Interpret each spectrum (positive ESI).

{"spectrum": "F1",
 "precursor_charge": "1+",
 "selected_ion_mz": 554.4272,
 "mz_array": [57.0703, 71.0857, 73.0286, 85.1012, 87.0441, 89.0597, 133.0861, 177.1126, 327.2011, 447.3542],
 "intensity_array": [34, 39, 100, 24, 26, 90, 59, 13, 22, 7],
 "label": ["C4H9+", "C5H11+", "C3H5O2+", "C6H13+", "C4H7O2+", "C4H9O2+", "C6H13O3+", "C8H17O4+", "C14H31O8+", ""]}
-> Likely formula C28H56O9 ([M+NH4]+, ion C28H60NO9+). (p = 0.97). Observed at 5.7 min.
Structure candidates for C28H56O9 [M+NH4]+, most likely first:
CCCCCCCCCCCCCC(=O)OCCOCCOCCOCCOCCOCCOCCO: 0.25
none of these: 0.75

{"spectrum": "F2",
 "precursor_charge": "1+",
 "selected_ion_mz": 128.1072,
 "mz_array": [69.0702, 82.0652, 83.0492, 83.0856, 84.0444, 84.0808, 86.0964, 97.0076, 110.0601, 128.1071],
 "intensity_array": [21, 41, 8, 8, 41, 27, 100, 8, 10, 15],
 "label": ["C5H9+", "C5H8N+", "C5H7O+", "C6H11+", "C4H6NO+", "C5H10N+", "C5H12N+", "", "", "precursor"]}
-> The ion is C7H14NO+. (p = 1.00). Observed at 2.0 min.
Structure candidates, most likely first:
1-acetylpiperidine, CC(=O)N1CCCCC1 as [M+H]+: 0.18
3-Amino-5-methylhexanoic acid, CC(C)CC(N)CC(=O)O as [M+H-H2O]+: 0.04
none of these: 0.78

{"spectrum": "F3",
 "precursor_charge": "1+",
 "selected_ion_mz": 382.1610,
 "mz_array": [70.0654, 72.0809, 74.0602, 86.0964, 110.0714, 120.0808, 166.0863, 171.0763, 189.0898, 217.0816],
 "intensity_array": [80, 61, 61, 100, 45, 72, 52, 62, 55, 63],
 "label": ["C4H8N+", "C4H10N+", "C3H8NO+", "C5H12N+", "C5H8N3+", "C8H10N+", "C9H12NO2+", "C7H11N2O3+", "C10H11N3O+•", "C8H13N2O5+"]}
-> Likely formula C17H23N3O7 ([M+H]+, ion C17H24N3O7+). (p = 0.96). Observed at 1.6 min.
Structure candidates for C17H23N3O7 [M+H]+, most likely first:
Asp-Thr-Phe, CC(O)C(NC(=O)C(N)CC(=O)O)C(=O)NC(Cc1ccccc1)C(=O)O: 0.09
Ser-Glu-Phe, NC(CO)C(=O)NC(CCC(=O)O)C(=O)NC(Cc1ccccc1)C(=O)O: 0.07
Glu-Ser-Phe, NC(CCC(=O)O)C(=O)NC(CO)C(=O)NC(Cc1ccccc1)C(=O)O: 0.04
none of these: 0.80

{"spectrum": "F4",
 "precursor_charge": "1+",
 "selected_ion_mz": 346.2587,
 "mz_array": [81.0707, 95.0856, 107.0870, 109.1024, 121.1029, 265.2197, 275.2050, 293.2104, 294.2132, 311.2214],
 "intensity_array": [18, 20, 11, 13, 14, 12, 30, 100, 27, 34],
 "label": ["C6H9+", "C7H11+", "", "", "", "", "", "C18H29O3+", "", "C18H31O4+"]}
-> Likely formula C18H32O5 ([M+NH4]+, ion C18H36NO5+). Likely class: Fatty Acyls. (p = 0.99). Observed at 4.6 min.

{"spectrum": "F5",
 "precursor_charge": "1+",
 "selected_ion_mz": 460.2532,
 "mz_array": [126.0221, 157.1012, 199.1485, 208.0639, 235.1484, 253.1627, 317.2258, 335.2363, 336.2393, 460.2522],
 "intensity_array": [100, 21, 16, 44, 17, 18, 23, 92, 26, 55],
 "label": ["C2H8NO3S+", "C12H13+", "C15H19+", "C7H14NO4S+", "C18H19+", "C15H25OS+", "C24H29+", "C24H31O+", "", "precursor"]}
-> Level 3: related to the [M+H-2H2O]+ ion of a known compound, CC(CCC(=O)NCCS(=O)(=O)O)C1CCC2C3C(O)CC4CC(=O)CCC4(C)C3CC(O)C12C, with -H2O (-18.0106 Da). Ion formula C26H38NO4S+. The scaffold is a hypothesis. Observed at 3.2 min.

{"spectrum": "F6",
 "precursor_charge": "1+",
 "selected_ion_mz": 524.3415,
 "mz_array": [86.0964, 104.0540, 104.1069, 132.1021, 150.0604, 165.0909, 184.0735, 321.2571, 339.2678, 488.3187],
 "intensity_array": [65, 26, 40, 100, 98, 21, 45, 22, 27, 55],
 "label": ["C5H12N+", "", "C5H14NO+", "C6H14NO2+", "", "C10H13O2+", "C9H12O4+•", "", "C24H35O+", "C29H46NO3S+"]}
-> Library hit: Met-CDCA; C29H49NO5S; [M+H]+; CSCCC(NC(=O)CCC(C)C1CCC2C3C(O)CC4CC(O)CCC4(C)C3CCC12C)C(=O)O. Observed at 5.0 min.

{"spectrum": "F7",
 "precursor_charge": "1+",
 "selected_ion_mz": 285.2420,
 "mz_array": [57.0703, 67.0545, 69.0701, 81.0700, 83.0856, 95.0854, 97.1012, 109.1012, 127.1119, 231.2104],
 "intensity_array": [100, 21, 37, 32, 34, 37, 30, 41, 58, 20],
 "label": ["C4H9+", "C5H7+", "C5H9+", "C6H9+", "C6H11+", "C7H11+", "C7H13+", "C8H13+", "C8H15O+", "C17H27+"]}
-> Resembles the [M+H]+ spectrum of FA 18:2;O (m/z 297.2424); the precursor differs by -C. Likely C17H32O3, observed as [M+H]+. The link is tentative. Observed at 5.4 min.

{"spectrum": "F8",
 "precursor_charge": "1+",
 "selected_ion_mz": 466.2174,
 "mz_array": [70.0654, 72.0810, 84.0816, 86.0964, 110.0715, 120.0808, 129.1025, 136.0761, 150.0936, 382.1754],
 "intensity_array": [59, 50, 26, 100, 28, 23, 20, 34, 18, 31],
 "label": ["C4H8N+", "C4H10N+", "C5H10N+", "C5H12N+", "C5H8N3+", "C8H10N+", "C6H13N2O+", "C8H10NO+", "", ""]}
-> The ion is C20H33N3NaO8+. Another ion of the same compound would help confirm this. (p = 0.91). Observed at 2.0 min.

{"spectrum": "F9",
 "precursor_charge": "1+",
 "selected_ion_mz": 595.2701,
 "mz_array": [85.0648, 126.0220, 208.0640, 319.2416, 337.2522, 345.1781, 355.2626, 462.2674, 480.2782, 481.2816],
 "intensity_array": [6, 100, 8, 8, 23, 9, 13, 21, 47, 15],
 "label": ["C5H9O+", "C2H8NO3S+", "C7H14NO4S+", "", "", "", "C24H35O2+", "C22H40NO9+", "C23H46NO5S2+", ""]}
-> The ion is C26H47N2O9S2+. Another ion of the same compound would help confirm this. (p = 0.96). Observed at 4.1 min.

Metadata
Organism: Mus musculus
Mass spectrometer: Q-Exactive
Preparation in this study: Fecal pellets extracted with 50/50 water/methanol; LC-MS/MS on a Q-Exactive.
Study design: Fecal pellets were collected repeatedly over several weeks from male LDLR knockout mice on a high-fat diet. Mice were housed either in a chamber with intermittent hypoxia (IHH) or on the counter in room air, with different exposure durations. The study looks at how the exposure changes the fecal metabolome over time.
Sample metadata: time: collection 15; medium: high-fat diet; cage: 3; setting: On counter; dose: 8 weeks; genotype: LDLR knockout; treatment: room air control; material: feces; extract: 50/50 water/methanol; latitude and longitude as deposited: 32.84 N, 117.26 W
Study: Mouse Fecal Metabolites
